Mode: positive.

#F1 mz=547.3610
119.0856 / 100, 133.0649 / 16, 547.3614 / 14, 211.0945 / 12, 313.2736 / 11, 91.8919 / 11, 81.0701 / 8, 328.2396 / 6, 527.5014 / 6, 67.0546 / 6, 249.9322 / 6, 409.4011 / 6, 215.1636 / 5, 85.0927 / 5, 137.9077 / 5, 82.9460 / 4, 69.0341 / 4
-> Likely formula C27H56O8 ([M+K]+, ion C27H56KO8+). Likely class: Organooxygen compounds. This ion alone may not settle the call. tR 396 s.

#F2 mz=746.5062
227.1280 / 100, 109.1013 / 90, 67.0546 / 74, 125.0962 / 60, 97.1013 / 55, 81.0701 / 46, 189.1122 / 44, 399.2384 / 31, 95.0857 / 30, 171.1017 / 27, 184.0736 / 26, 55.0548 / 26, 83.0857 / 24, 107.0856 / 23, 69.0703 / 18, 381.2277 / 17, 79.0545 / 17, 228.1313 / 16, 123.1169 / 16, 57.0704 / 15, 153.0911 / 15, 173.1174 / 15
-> Likely formula C39H68O12 ([M+NH4]+, ion C39H72NO12+). tR 419 s.

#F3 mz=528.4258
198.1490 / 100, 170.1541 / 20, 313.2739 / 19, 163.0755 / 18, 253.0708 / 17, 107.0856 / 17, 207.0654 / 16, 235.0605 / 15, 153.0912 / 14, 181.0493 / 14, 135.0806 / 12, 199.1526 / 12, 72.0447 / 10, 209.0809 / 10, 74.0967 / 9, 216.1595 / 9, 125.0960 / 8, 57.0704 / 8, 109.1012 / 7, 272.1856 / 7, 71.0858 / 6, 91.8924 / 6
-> Likely formula C30H57NO6 ([M+H]+, ion C30H58NO6+). tR 419 s.

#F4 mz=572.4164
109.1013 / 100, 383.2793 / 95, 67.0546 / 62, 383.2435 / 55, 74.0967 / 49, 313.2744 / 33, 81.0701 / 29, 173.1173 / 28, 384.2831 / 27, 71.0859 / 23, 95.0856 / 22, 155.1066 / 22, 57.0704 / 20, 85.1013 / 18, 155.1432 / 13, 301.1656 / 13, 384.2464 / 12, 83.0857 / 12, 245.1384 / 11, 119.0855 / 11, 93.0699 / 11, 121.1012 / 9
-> Ion formula C31H58NO8+; adduct and structure open. Likely class: Glycerolipids. tR 412 s.

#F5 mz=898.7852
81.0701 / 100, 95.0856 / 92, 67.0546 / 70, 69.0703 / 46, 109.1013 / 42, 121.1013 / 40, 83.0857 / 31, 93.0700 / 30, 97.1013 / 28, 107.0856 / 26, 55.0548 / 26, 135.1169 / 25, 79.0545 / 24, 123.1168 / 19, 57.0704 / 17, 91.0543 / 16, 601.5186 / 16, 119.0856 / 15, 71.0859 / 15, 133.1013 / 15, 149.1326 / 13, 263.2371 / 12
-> Ion formula C57H104NO6+; adduct and structure open. tR 435 s.

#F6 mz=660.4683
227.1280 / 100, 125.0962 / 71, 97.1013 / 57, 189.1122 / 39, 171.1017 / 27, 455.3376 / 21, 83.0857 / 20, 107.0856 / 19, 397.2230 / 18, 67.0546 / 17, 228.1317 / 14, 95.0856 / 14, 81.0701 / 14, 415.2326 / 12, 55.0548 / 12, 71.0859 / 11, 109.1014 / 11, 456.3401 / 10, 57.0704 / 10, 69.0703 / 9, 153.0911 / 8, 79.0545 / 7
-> Likely formula C35H62O10 ([M+NH4]+, ion C35H66NO10+). tR 411 s.

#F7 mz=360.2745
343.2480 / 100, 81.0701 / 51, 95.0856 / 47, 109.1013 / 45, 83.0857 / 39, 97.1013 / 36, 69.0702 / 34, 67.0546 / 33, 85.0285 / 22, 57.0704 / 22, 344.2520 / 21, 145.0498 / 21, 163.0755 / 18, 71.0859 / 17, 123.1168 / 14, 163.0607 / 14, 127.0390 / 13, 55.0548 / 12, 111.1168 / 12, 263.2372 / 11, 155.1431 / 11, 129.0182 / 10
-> Ion formula C19H38NO5+; adduct and structure open. tR 338 s.

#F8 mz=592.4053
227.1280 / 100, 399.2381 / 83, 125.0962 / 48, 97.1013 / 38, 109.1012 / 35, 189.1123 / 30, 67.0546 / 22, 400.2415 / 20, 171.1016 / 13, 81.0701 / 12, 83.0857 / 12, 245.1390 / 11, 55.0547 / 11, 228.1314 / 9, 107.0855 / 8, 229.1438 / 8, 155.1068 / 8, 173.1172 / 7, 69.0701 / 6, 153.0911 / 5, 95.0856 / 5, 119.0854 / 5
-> Likely formula C30H54O10 ([M+NH4]+, ion C30H58NO10+). tR 383 s.

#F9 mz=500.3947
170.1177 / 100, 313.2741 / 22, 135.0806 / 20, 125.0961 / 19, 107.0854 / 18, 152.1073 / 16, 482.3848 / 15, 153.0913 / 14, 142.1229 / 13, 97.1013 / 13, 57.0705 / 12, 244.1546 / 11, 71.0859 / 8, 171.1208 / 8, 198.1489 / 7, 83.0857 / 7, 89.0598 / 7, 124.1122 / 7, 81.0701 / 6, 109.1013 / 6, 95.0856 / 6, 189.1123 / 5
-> Likely formula C28H53NO6 ([M+H]+, ion C28H54NO6+). Likely class: Glycerolipids. tR 398 s.

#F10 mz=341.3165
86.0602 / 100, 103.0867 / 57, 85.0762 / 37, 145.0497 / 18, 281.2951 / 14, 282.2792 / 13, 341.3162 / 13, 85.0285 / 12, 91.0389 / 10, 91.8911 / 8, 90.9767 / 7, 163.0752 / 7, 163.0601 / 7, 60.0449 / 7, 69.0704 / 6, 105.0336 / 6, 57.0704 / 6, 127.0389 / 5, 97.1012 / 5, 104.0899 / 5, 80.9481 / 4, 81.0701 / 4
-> Likely formula C20H40N2O2 ([M+H]+, ion C20H41N2O2+). tR 350 s.
Structure candidates for C20H40N2O2 [M+H]+, most likely first: CCCCCCCCCCCCCCCC(=O)NCCNC(C)=O (in silico) (20%) | not listed (80%)

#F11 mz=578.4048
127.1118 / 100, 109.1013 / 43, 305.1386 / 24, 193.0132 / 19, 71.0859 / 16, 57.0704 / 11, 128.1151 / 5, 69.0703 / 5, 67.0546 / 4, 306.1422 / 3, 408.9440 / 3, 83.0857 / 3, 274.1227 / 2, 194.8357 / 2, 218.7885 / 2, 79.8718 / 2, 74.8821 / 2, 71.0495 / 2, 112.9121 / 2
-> Likely formula C33H52O7 ([M+NH4]+, ion C33H56NO7+). Likely class: Benzene and substituted derivatives. tR 442 s.

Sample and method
Organism: Homo sapiens
Acquired on: Q Exactive
Material: human milk
Tags: Human milk, Breastmilk
